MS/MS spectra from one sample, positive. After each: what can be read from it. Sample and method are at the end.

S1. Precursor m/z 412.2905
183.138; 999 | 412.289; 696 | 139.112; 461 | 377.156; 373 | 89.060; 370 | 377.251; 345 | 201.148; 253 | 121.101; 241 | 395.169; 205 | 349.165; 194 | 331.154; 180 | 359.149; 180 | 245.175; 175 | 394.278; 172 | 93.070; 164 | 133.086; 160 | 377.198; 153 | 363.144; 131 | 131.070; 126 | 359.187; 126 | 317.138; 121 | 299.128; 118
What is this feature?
Likely formula C19H38O8 ([M+NH4]+, ion C19H42NO8+). Eluted at 6.8 min.
Peak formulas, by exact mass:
  89.060 C4H9O2+
  93.070 C7H9+
  121.101 C9H13+
  131.070 C6H11O3+
  133.086 C6H13O3+
  139.112 C9H15O+
  183.138 C11H19O2+
  201.148 C11H21O3+
  412.289 C19H42NO8+ precursor

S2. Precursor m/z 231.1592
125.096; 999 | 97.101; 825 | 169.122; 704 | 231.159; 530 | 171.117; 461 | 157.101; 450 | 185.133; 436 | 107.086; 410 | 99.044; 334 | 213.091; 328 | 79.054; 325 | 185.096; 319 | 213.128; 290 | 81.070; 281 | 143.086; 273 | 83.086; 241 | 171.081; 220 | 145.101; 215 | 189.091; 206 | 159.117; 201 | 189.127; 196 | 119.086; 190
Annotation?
Ion formula C12H23O4+; adduct and structure open. Eluted at 7.0 min.
Peak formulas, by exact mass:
  79.054 C6H7+ (loss of C6H16O4)
  81.070 C6H9+ (loss of C6H14O4)
  83.086 C6H11+ (loss of C6H12O4)
  97.101 C7H13+ (loss of C5H10O4)
  99.044 C5H7O2+ (loss of C7H16O2)
  107.086 C8H11+ (loss of C4H12O4)
  119.086 C9H11+ (loss of C3H12O4)
  125.096 C8H13O+ (loss of C4H10O3)
  143.086 C11H11+ (loss of CH12O4)
  145.101 C11H13+ (loss of CH10O4)
  159.117 C12H15+ (loss of H8O4)
  169.122 C10H17O2+ (loss of C2H6O2)
  231.159 C12H23O4+ precursor

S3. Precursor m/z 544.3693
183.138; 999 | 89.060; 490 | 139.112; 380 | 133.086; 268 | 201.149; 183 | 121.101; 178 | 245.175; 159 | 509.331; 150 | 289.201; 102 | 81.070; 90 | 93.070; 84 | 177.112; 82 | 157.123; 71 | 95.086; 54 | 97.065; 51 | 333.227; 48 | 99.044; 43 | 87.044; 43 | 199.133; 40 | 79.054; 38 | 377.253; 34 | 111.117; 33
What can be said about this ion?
Likely formula C25H50O11 ([M+NH4]+, ion C25H54NO11+). Eluted at 7.0 min.
Peak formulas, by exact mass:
  81.070 C6H9+
  87.044 C4H7O2+
  89.060 C4H9O2+
  93.070 C7H9+
  95.086 C7H11+
  97.065 C6H9O+
  99.044 C5H7O2+
  121.101 C9H13+
  133.086 C6H13O3+
  139.112 C9H15O+
  157.123 C9H17O2+
  177.112 C8H17O4+
  183.138 C11H19O2+
  199.133 C11H19O3+
  201.149 C11H21O3+
  245.175 C13H25O4+
  289.201 C15H29O5+
  509.331 C25H49O10+ (loss of H2O + NH3)

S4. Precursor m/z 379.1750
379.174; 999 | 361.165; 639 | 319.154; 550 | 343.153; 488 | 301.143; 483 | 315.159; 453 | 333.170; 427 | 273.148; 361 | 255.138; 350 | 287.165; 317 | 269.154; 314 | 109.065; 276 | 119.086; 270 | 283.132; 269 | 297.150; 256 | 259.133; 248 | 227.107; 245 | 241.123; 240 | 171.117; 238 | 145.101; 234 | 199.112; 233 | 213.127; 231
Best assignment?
Likely formula C20H26O7 ([M+H]+, ion C20H27O7+). Eluted at 6.8 min.
Peak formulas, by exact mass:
  109.065 C7H9O+
  119.086 C9H11+
  145.101 C11H13+
  171.117 C13H15+
  199.112 C14H15O+ (loss of C6H12O6)
  213.127 C15H17O+ (loss of C5H10O6)
  227.107 C15H15O2+ (loss of C5H12O5)
  241.123 C16H17O2+ (loss of C4H10O5)
  255.138 C17H19O2+ (loss of C3H8O5)
  259.133 C16H19O3+ (loss of C4H8O4)
  269.154 C18H21O2+ (loss of C2H6O5)
  273.148 C17H21O3+ (loss of C3H6O4)
  283.132 C18H19O3+ (loss of C2H8O4)
  287.165 C18H23O3+ (loss of C2H4O4)
  297.150 C19H21O3+ (loss of CH6O4)
  301.143 C18H21O4+ (loss of C2H6O3)
  315.159 C19H23O4+ (loss of CH2O2 + H2O)
  319.154 C18H23O5+ (loss of C2H4O2)
  333.170 C19H25O5+ (loss of CH2O2)
  343.153 C20H23O5+ (loss of 2 H2O)
  361.165 C20H25O6+ (loss of H2O)
  379.174 C20H27O7+ precursor

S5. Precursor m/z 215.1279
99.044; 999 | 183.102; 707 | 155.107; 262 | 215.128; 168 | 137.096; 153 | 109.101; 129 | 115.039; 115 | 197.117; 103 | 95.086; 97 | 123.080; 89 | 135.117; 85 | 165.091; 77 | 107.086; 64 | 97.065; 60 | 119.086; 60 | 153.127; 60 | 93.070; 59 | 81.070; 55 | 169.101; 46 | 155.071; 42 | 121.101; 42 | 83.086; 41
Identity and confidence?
Ion formula C11H19O4+; adduct and structure open. Likely class: Keto acids and derivatives. Eluted at 6.8 min.
Peak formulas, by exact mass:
  81.070 C6H9+ (loss of C5H10O4)
  83.086 C6H11+ (loss of C5H8O4)
  93.070 C7H9+ (loss of C4H10O4)
  95.086 C7H11+ (loss of C4H8O4)
  97.065 C6H9O+ (loss of C5H10O3)
  99.044 C5H7O2+ (loss of C6H12O2)
  107.086 C8H11+ (loss of C3H8O4)
  109.101 C8H13+ (loss of C3H6O4)
  115.039 C5H7O3+ (loss of C6H12O)
  119.086 C9H11+ (loss of C2H8O4)
  121.101 C9H13+ (loss of C2H6O4)
  123.080 C8H11O+ (loss of C3H8O3)
  135.117 C10H15+ (loss of CH4O4)
  137.096 C9H13O+ (loss of C2H6O3)
  153.127 C10H17O+ (loss of CH2O3)
  155.071 C8H11O3+ (loss of C3H8O)
  155.107 C9H15O2+ (loss of C2H4O2)
  165.091 C10H13O2+ (loss of CH6O2)
  183.102 C10H15O3+ (loss of CH4O)
  197.117 C11H17O3+ (loss of H2O)
  215.128 C11H19O4+ precursor

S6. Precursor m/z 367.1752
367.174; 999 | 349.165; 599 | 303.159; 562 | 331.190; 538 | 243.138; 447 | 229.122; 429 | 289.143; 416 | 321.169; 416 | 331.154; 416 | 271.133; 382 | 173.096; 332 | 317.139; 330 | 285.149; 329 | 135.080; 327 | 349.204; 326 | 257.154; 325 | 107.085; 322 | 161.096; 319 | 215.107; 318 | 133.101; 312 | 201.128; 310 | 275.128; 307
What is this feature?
Ion formula C19H27O7+; adduct and structure open. Eluted at 6.9 min.
Peak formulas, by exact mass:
  107.085 C8H11+
  133.101 C10H13+
  135.080 C9H11O+
  161.096 C11H13O+
  173.096 C12H13O+ (loss of C7H14O6)
  201.128 C14H17O+ (loss of C5H10O6)
  215.107 C14H15O2+ (loss of C5H12O5)
  229.122 C15H17O2+ (loss of C4H10O5)
  243.138 C16H19O2+ (loss of C3H8O5)
  257.154 C17H21O2+ (loss of C2H6O5)
  271.133 C17H19O3+ (loss of C2H8O4)
  275.128 C16H19O4+ (loss of C3H8O3)
  285.149 C18H21O3+ (loss of CH6O4)
  289.143 C17H21O4+ (loss of C2H6O3)
  303.159 C18H23O4+ (loss of CH2O2 + H2O)
  317.139 C18H21O5+ (loss of CH6O2)
  321.169 C18H25O5+ (loss of CH2O2)
  331.154 C19H23O5+ (loss of 2 H2O)
  349.165 C19H25O6+ (loss of H2O)
  367.174 C19H27O7+ precursor

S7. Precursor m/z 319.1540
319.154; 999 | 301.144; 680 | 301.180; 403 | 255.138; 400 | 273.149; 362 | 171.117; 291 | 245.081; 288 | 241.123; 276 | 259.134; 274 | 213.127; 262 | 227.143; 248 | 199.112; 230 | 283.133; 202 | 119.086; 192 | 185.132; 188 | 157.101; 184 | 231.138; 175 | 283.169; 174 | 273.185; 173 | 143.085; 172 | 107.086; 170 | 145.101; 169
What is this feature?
Ion formula C18H23O5+; adduct and structure open. Eluted at 7.0 min.
Peak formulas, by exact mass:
  107.086 C8H11+
  119.086 C9H11+
  143.085 C11H11+ (loss of C7H12O5)
  145.101 C11H13+ (loss of C7H10O5)
  157.101 C12H13+ (loss of C6H10O5)
  171.117 C13H15+ (loss of C5H8O5)
  185.132 C14H17+ (loss of C4H6O5)
  199.112 C14H15O+ (loss of C4H8O4)
  213.127 C15H17O+ (loss of C3H6O4)
  227.143 C16H19O+ (loss of C2H4O4)
  231.138 C15H19O2+ (loss of C3H4O3)
  241.123 C16H17O2+ (loss of C2H6O3)
  245.081 C14H13O4+ (loss of C4H10O)
  255.138 C17H19O2+ (loss of CH2O2 + H2O)
  259.134 C16H19O3+ (loss of C2H4O2)
  273.149 C17H21O3+ (loss of CH2O2)
  283.133 C18H19O3+ (loss of 2 H2O)
  301.144 C18H21O4+ (loss of H2O)
  319.154 C18H23O5+ precursor

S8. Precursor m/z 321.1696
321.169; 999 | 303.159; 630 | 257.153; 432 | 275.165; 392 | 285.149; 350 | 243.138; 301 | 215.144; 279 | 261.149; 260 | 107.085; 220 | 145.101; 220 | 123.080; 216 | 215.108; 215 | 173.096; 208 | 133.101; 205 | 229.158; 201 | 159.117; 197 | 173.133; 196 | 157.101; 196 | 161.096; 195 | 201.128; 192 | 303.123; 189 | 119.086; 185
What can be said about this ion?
Ion formula C18H25O5+; adduct and structure open. Eluted at 6.9 min.
Peak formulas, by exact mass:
  107.085 C8H11+
  119.086 C9H11+
  123.080 C8H11O+ (loss of C10H14O4)
  133.101 C10H13+ (loss of C8H12O5)
  145.101 C11H13+ (loss of C7H12O5)
  157.101 C12H13+ (loss of C6H12O5)
  159.117 C12H15+ (loss of C6H10O5)
  161.096 C11H13O+ (loss of C7H12O4)
  173.096 C12H13O+ (loss of C6H12O4)
  173.133 C13H17+ (loss of C5H8O5)
  201.128 C14H17O+ (loss of C4H8O4)
  215.144 C15H19O+ (loss of C3H6O4)
  229.158 C16H21O+ (loss of C2H4O4)
  243.138 C16H19O2+ (loss of C2H6O3)
  257.153 C17H21O2+ (loss of CH2O2 + H2O)
  261.149 C16H21O3+ (loss of C2H4O2)
  275.165 C17H23O3+ (loss of CH2O2)
  285.149 C18H21O3+ (loss of 2 H2O)
  303.159 C18H23O4+ (loss of H2O)
  321.169 C18H25O5+ precursor

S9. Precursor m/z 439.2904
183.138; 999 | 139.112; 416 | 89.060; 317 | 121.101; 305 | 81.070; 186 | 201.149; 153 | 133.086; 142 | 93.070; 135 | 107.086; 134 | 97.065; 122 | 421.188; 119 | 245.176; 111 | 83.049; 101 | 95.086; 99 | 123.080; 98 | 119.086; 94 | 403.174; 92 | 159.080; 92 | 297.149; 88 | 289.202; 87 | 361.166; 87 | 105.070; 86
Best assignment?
Likely formula C21H42O9 ([M+H]+, ion C21H43O9+). Eluted at 6.9 min.
Peak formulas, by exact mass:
  81.070 C6H9+
  83.049 C5H7O+
  89.060 C4H9O2+
  93.070 C7H9+
  95.086 C7H11+
  97.065 C6H9O+
  105.070 C8H9+
  107.086 C8H11+
  119.086 C9H11+
  121.101 C9H13+
  123.080 C8H11O+
  133.086 C6H13O3+
  139.112 C9H15O+
  159.080 C11H11O+
  183.138 C11H19O2+
  201.149 C11H21O3+
  245.176 C13H25O4+ (loss of C8H18O5)
  289.202 C15H29O5+ (loss of C6H14O4)

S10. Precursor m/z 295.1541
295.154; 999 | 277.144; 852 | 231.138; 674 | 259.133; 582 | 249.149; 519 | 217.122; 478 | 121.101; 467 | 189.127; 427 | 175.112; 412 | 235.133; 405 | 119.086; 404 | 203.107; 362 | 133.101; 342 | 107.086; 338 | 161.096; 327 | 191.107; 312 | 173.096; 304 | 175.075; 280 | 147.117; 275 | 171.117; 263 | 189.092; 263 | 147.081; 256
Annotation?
Likely formula C16H22O5 ([M+H]+, ion C16H23O5+). Eluted at 6.9 min.
Peak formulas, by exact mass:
  107.086 C8H11+ (loss of C8H12O5)
  119.086 C9H11+ (loss of C7H12O5)
  121.101 C9H13+ (loss of C7H10O5)
  133.101 C10H13+ (loss of C6H10O5)
  147.081 C10H11O+ (loss of C6H12O4)
  147.117 C11H15+ (loss of C5H8O5)
  161.096 C11H13O+ (loss of C5H10O4)
  171.117 C13H15+ (loss of C3H8O5)
  173.096 C12H13O+ (loss of C4H10O4)
  175.075 C11H11O2+ (loss of C5H12O3)
  175.112 C12H15O+ (loss of C4H8O4)
  189.092 C12H13O2+ (loss of C4H10O3)
  189.127 C13H17O+ (loss of C3H6O4)
  191.107 C12H15O2+ (loss of C4H8O3)
  203.107 C13H15O2+ (loss of C3H8O3)
  217.122 C14H17O2+ (loss of C2H6O3)
  231.138 C15H19O2+ (loss of CH2O2 + H2O)
  235.133 C14H19O3+ (loss of C2H4O2)
  249.149 C15H21O3+ (loss of CH2O2)
  259.133 C16H19O3+ (loss of 2 H2O)
  277.144 C16H21O4+ (loss of H2O)
  295.154 C16H23O5+ precursor
Candidates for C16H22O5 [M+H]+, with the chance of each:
  CC1=C(C=O)OC2OC3(C)CCC4C(C)CCC1C24OO3 12%
  CC=C1C(=O)OC2OC3(C)CCC4C(C)CCC1C24OO3 3%
  not listed 85%

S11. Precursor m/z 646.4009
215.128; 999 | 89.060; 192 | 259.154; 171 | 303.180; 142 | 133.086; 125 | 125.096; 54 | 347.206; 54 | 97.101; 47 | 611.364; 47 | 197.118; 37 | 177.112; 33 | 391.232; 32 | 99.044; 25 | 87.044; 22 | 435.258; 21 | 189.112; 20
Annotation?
Likely formula C29H56O14 ([M+NH4]+, ion C29H60NO14+). Eluted at 6.9 min.
Peak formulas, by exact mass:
  89.060 C4H9O2+
  97.101 C7H13+
  125.096 C8H13O+
  133.086 C6H13O3+
  215.128 C11H19O4+
  259.154 C13H23O5+
  303.180 C15H27O6+
  347.206 C17H31O7+
  611.364 C29H55O13+ (loss of H2O + NH3)
Candidates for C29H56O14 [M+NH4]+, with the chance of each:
  O=C(O)CCCCCCCC(=O)OCCOCCOCCOCCOCCOCCOCCOCCOCCOCCO (in silico) 16%
  not listed 84%

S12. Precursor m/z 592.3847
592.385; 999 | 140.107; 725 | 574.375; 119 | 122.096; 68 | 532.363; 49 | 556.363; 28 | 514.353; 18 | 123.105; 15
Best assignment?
Ion formula C33H54NO8+; adduct and structure open. Eluted at 7.1 min.
Peak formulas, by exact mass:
  122.096 C8H12N+
  140.107 C8H14NO+
  532.363 C31H50NO6+ (loss of C2H4O2)
  574.375 C33H52NO7+ (loss of H2O)
  592.385 C33H54NO8+ precursor

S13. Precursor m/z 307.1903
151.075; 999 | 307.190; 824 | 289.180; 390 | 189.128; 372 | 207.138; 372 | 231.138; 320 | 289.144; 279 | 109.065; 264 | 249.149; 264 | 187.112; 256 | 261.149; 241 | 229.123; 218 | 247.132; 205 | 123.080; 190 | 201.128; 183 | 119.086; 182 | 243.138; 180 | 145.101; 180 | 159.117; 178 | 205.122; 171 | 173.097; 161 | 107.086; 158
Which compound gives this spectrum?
Ion formula C18H27O4+; adduct and structure open. Eluted at 7.1 min.
Peak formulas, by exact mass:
  107.086 C8H11+
  109.065 C7H9O+ (loss of C11H18O3)
  119.086 C9H11+ (loss of C9H16O4)
  123.080 C8H11O+ (loss of C10H16O3)
  145.101 C11H13+ (loss of C7H14O4)
  151.075 C9H11O2+ (loss of C9H16O2)
  159.117 C12H15+ (loss of C6H12O4)
  173.097 C12H13O+ (loss of C6H14O3)
  187.112 C13H15O+ (loss of C5H12O3)
  189.128 C13H17O+ (loss of C5H10O3)
  201.128 C14H17O+ (loss of C4H10O3)
  205.122 C13H17O2+ (loss of C5H10O2)
  207.138 C13H19O2+ (loss of C5H8O2)
  229.123 C15H17O2+ (loss of C3H10O2)
  231.138 C15H19O2+ (loss of C3H8O2)
  243.138 C16H19O2+ (loss of C2H8O2)
  247.132 C15H19O3+ (loss of C3H8O)
  249.149 C15H21O3+ (loss of C3H6O)
  261.149 C16H21O3+ (loss of C2H6O)
  289.180 C18H25O3+ (loss of H2O)
  307.190 C18H27O4+ precursor

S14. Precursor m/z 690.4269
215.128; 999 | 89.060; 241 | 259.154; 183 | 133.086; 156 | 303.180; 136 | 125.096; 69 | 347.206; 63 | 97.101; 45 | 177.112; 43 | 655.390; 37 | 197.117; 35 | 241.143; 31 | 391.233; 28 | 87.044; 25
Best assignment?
Likely formula C31H60O15 ([M+NH4]+, ion C31H64NO15+). Eluted at 6.9 min.
Peak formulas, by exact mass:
  89.060 C4H9O2+
  97.101 C7H13+
  125.096 C8H13O+
  133.086 C6H13O3+
  177.112 C8H17O4+
  215.128 C11H19O4+
  259.154 C13H23O5+
  303.180 C15H27O6+
  347.206 C17H31O7+
Candidates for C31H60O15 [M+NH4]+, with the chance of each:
  O=C(O)CCCCCCCC(=O)OCCOCCOCCOCCOCCOCCOCCOCCOCCOCCOCCO (in silico) 20%
  not listed 80%

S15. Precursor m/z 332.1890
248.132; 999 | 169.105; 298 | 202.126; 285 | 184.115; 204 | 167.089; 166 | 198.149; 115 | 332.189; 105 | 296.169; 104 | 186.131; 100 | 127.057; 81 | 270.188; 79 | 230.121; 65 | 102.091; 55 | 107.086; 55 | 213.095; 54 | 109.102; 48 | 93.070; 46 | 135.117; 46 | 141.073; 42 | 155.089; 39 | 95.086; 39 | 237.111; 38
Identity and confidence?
Likely formula C16H29NO4S ([M+H]+, ion C16H30NO4S+). Eluted at 6.9 min.
Peak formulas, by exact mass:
  93.070 C7H9+
  102.091 C5H12NO+
  107.086 C8H11+
  109.102 C8H13+
  127.057 C7H11S+
  135.117 C10H15+ (loss of C6H15NO4S)
  141.073 C8H13S+ (loss of C8H17NO4)
  167.089 C10H15S+ (loss of C6H15NO4)
  169.105 C10H17S+ (loss of C6H13NO4)
  184.115 C10H18NS+ (loss of C6H12O4)
  186.131 C10H20NS+ (loss of C6H10O4)
  198.149 C11H20NO2+ (loss of C5H10O2S)
  202.126 C10H20NOS+ (loss of C6H10O3)
  213.095 C11H17O2S+ (loss of C5H13NO2)
  230.121 C11H20NO2S+ (loss of C5H10O2)
  248.132 C11H22NO3S+ (loss of C5H8O)
  270.188 C15H28NOS+ (loss of CH2O3)
  296.169 C16H26NO2S+ (loss of 2 H2O)
  332.189 C16H30NO4S+ precursor

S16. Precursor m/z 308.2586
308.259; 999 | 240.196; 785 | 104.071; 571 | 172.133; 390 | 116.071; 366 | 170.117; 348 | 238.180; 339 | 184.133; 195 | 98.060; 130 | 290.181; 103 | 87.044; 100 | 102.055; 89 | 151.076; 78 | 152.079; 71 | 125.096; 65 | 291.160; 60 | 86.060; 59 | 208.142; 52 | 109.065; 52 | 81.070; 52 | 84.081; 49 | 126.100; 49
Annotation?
Ion formula C19H34NO2+; adduct and structure open. Eluted at 7.2 min.
Peak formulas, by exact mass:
  81.070 C6H9+
  84.081 C5H10N+
  86.060 C4H8NO+
  87.044 C4H7O2+
  98.060 C5H8NO+
  102.055 C4H8NO2+
  104.071 C4H10NO2+
  109.065 C7H9O+ (loss of C12H25NO)
  116.071 C5H10NO2+ (loss of C14H24)
  125.096 C8H13O+ (loss of C11H21NO)
  151.076 C9H11O2+ (loss of C10H23N)
  170.117 C9H16NO2+ (loss of C10H18)
  172.133 C9H18NO2+ (loss of C10H16)
  184.133 C10H18NO2+ (loss of C9H16)
  238.180 C14H24NO2+ (loss of C5H10)
  240.196 C14H26NO2+ (loss of C5H8)
  308.259 C19H34NO2+ precursor

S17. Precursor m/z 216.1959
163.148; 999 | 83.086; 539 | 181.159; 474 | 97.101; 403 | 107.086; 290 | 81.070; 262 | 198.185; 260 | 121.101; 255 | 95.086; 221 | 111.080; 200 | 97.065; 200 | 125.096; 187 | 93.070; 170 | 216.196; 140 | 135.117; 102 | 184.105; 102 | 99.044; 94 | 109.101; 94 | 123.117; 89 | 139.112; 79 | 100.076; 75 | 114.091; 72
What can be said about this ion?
Ion formula C12H26NO2+; adduct and structure open. Eluted at 6.8 min.
Peak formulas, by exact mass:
  81.070 C6H9+ (loss of C6H17NO2)
  83.086 C6H11+ (loss of C6H15NO2)
  93.070 C7H9+ (loss of C5H17NO2)
  95.086 C7H11+ (loss of C5H15NO2)
  97.065 C6H9O+ (loss of C6H17NO)
  97.101 C7H13+ (loss of C5H13NO2)
  99.044 C5H7O2+ (loss of C7H19N)
  100.076 C5H10NO+ (loss of C7H16O)
  107.086 C8H11+ (loss of C4H15NO2)
  109.101 C8H13+ (loss of C4H13NO2)
  111.080 C7H11O+ (loss of C5H15NO)
  114.091 C6H12NO+ (loss of C6H14O)
  121.101 C9H13+ (loss of C3H13NO2)
  123.117 C9H15+ (loss of C3H11NO2)
  135.117 C10H15+ (loss of C2H11NO2)
  139.112 C9H15O+ (loss of C3H11NO)
  163.148 C12H19+ (loss of 2 H2O + NH3)
  181.159 C12H21O+ (loss of H2O + NH3)
  198.185 C12H24NO+ (loss of H2O)
  216.196 C12H26NO2+ precursor

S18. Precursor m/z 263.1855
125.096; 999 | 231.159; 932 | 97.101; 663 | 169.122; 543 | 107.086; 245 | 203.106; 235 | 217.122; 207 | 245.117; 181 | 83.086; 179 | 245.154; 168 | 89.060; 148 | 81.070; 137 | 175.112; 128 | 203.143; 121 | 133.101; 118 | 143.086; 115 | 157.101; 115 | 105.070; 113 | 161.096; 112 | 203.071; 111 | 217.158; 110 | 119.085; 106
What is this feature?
Likely formula C13H26O5 ([M+H]+, ion C13H27O5+). Eluted at 7.1 min.
Peak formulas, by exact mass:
  81.070 C6H9+ (loss of C7H18O5)
  83.086 C6H11+ (loss of C7H16O5)
  89.060 C4H9O2+ (loss of C9H18O3)
  97.101 C7H13+ (loss of C6H14O5)
  105.070 C8H9+ (loss of C5H18O5)
  107.086 C8H11+ (loss of C5H16O5)
  119.085 C9H11+ (loss of C4H16O5)
  125.096 C8H13O+ (loss of C5H14O4)
  133.101 C10H13+ (loss of C3H14O5)
  143.086 C11H11+ (loss of C2H16O5)
  161.096 C11H13O+ (loss of C2H14O4)
  169.122 C10H17O2+ (loss of C3H10O3)
  175.112 C12H15O+ (loss of CH12O4)
  231.159 C12H23O4+ (loss of CH4O)

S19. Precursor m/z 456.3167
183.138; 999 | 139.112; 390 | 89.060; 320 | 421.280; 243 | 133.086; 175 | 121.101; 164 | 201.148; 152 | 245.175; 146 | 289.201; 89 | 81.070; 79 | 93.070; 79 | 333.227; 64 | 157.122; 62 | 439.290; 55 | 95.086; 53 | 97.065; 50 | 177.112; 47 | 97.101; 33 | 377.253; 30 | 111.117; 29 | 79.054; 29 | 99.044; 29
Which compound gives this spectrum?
Likely formula C21H42O9 ([M+NH4]+, ion C21H46NO9+). Eluted at 6.9 min.
Peak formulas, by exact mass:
  81.070 C6H9+
  89.060 C4H9O2+
  93.070 C7H9+
  95.086 C7H11+
  97.065 C6H9O+
  121.101 C9H13+
  133.086 C6H13O3+
  139.112 C9H15O+
  157.122 C9H17O2+
  177.112 C8H17O4+
  183.138 C11H19O2+
  201.148 C11H21O3+
  245.175 C13H25O4+
  421.280 C21H41O8+ (loss of H2O + NH3)
  439.290 C21H43O9+ (loss of NH3)
Candidates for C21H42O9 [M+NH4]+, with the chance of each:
  O=C(CCCCCCCCO)OCCOCCOCCOCCOCCOCCO (in silico) 7%
  O=C(O)CCCCCCCCOCCOCCOCCOCCOCCOCCO (in silico) 3%
  not listed 90%

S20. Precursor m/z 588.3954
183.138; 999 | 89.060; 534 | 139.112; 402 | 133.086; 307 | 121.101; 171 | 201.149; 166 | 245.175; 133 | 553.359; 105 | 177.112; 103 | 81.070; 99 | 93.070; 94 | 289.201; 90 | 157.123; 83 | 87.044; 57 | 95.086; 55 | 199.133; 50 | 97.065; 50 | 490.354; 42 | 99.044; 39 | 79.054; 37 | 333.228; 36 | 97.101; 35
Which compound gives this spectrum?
Likely formula C27H54O12 ([M+NH4]+, ion C27H58NO12+). Eluted at 7.1 min.
Peak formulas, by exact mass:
  81.070 C6H9+
  87.044 C4H7O2+
  89.060 C4H9O2+
  93.070 C7H9+
  95.086 C7H11+
  97.065 C6H9O+
  121.101 C9H13+
  133.086 C6H13O3+
  139.112 C9H15O+
  157.123 C9H17O2+
  177.112 C8H17O4+
  183.138 C11H19O2+
  199.133 C11H19O3+
  201.149 C11H21O3+
  245.175 C13H25O4+
  289.201 C15H29O5+
  553.359 C27H53O11+ (loss of H2O + NH3)

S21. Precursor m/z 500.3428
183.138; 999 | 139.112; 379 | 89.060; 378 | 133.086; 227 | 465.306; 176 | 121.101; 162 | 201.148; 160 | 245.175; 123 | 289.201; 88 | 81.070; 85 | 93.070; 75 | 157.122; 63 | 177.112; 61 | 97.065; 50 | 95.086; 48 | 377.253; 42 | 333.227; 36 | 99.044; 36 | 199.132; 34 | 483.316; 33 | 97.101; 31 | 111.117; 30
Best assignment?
Likely formula C23H46O10 ([M+NH4]+, ion C23H50NO10+). Eluted at 6.9 min.
Peak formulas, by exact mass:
  81.070 C6H9+
  89.060 C4H9O2+
  93.070 C7H9+
  95.086 C7H11+
  97.065 C6H9O+
  121.101 C9H13+
  133.086 C6H13O3+
  139.112 C9H15O+
  157.122 C9H17O2+
  177.112 C8H17O4+
  183.138 C11H19O2+
  201.148 C11H21O3+
  245.175 C13H25O4+
  465.306 C23H45O9+ (loss of H2O + NH3)

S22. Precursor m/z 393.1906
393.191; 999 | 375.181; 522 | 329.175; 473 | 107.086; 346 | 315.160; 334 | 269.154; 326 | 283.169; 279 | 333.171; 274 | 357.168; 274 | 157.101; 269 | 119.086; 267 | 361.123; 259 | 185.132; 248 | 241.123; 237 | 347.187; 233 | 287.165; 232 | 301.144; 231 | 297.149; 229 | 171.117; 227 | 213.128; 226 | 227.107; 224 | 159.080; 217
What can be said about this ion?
Likely formula C21H28O7 ([M+H]+, ion C21H29O7+). Eluted at 7.2 min.
Peak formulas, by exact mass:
  107.086 C8H11+
  119.086 C9H11+
  157.101 C12H13+
  159.080 C11H11O+
  171.117 C13H15+
  185.132 C14H17+
  213.128 C15H17O+ (loss of C6H12O6)
  227.107 C15H15O2+ (loss of C6H14O5)
  241.123 C16H17O2+ (loss of C5H12O5)
  269.154 C18H21O2+ (loss of C3H8O5)
  283.169 C19H23O2+ (loss of C2H6O5)
  287.165 C18H23O3+ (loss of C3H6O4)
  297.149 C19H21O3+ (loss of C2H8O4)
  301.144 C18H21O4+ (loss of C3H8O3)
  315.160 C19H23O4+ (loss of C2H6O3)
  329.175 C20H25O4+ (loss of CH2O2 + H2O)
  333.171 C19H25O5+ (loss of C2H4O2)
  375.181 C21H27O6+ (loss of H2O)
  393.191 C21H29O7+ precursor

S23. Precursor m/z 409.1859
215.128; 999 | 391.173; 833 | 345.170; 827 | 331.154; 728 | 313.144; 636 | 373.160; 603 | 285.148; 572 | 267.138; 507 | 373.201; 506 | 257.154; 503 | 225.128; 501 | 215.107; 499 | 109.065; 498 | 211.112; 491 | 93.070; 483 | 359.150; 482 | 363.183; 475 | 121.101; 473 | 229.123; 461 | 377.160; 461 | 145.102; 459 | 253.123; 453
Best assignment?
Likely formula C21H28O8 ([M+H]+, ion C21H29O8+). Eluted at 7.1 min.
Peak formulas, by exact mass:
  93.070 C7H9+
  109.065 C7H9O+
  121.101 C9H13+
  145.102 C11H13+
  211.112 C15H15O+ (loss of C6H14O7)
  215.107 C14H15O2+ (loss of C7H14O6)
  215.128 C11H19O4+ (loss of C10H10O4)
  225.128 C16H17O+ (loss of C5H12O7)
  229.123 C15H17O2+ (loss of C6H12O6)
  257.154 C17H21O2+ (loss of C4H8O6)
  267.138 C18H19O2+ (loss of C3H10O6)
  285.148 C18H21O3+ (loss of C3H8O5)
  313.144 C19H21O4+ (loss of C2H8O4)
  331.154 C19H23O5+ (loss of C2H6O3)
  345.170 C20H25O5+ (loss of CH2O2 + H2O)
  359.150 C20H23O6+ (loss of CH6O2)
  377.160 C20H25O7+ (loss of CH4O)

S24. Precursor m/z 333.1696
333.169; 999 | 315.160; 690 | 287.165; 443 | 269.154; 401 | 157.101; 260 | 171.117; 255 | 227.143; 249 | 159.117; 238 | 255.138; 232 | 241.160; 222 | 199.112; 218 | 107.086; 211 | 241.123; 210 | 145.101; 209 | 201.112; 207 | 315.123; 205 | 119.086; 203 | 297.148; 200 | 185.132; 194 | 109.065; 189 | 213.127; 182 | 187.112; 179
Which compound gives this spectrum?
Ion formula C19H25O5+; adduct and structure open. Eluted at 6.9 min.
Peak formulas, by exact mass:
  107.086 C8H11+
  109.065 C7H9O+
  119.086 C9H11+
  145.101 C11H13+ (loss of C8H12O5)
  157.101 C12H13+ (loss of C7H12O5)
  159.117 C12H15+ (loss of C7H10O5)
  171.117 C13H15+ (loss of C6H10O5)
  185.132 C14H17+ (loss of C5H8O5)
  187.112 C13H15O+ (loss of C6H10O4)
  199.112 C14H15O+ (loss of C5H10O4)
  201.112 C10H17O4+ (loss of C9H8O)
  213.127 C15H17O+ (loss of C4H8O4)
  227.143 C16H19O+ (loss of C3H6O4)
  241.123 C16H17O2+ (loss of C3H8O3)
  255.138 C17H19O2+ (loss of C2H6O3)
  269.154 C18H21O2+ (loss of CH2O2 + H2O)
  287.165 C18H23O3+ (loss of CH2O2)
  297.148 C19H21O3+ (loss of 2 H2O)
  315.160 C19H23O4+ (loss of H2O)
  333.169 C19H25O5+ precursor

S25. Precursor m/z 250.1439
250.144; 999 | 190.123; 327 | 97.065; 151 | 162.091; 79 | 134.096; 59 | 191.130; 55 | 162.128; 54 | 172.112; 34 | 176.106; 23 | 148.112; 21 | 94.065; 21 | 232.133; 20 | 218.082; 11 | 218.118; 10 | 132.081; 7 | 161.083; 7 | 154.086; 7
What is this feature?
Ion formula C14H20NO3+; adduct and structure open. Eluted at 7.1 min.
Peak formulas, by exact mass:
  94.065 C6H8N+ (loss of C8H12O3)
  97.065 C6H9O+ (loss of C8H11NO2)
  134.096 C9H12N+ (loss of C5H8O3)
  148.112 C10H14N+ (loss of C4H6O3)
  162.091 C10H12NO+ (loss of C4H8O2)
  162.128 C11H16N+ (loss of C3H4O3)
  172.112 C12H14N+ (loss of C2H6O3)
  176.106 C11H14NO+ (loss of C3H6O2)
  190.123 C12H16NO+ (loss of C2H4O2)
  191.130 C12H17NO+•
  232.133 C14H18NO2+ (loss of H2O)
  250.144 C14H20NO3+ precursor

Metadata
Source given for the study: environmental samples
MS platform: Q Exactive
Material: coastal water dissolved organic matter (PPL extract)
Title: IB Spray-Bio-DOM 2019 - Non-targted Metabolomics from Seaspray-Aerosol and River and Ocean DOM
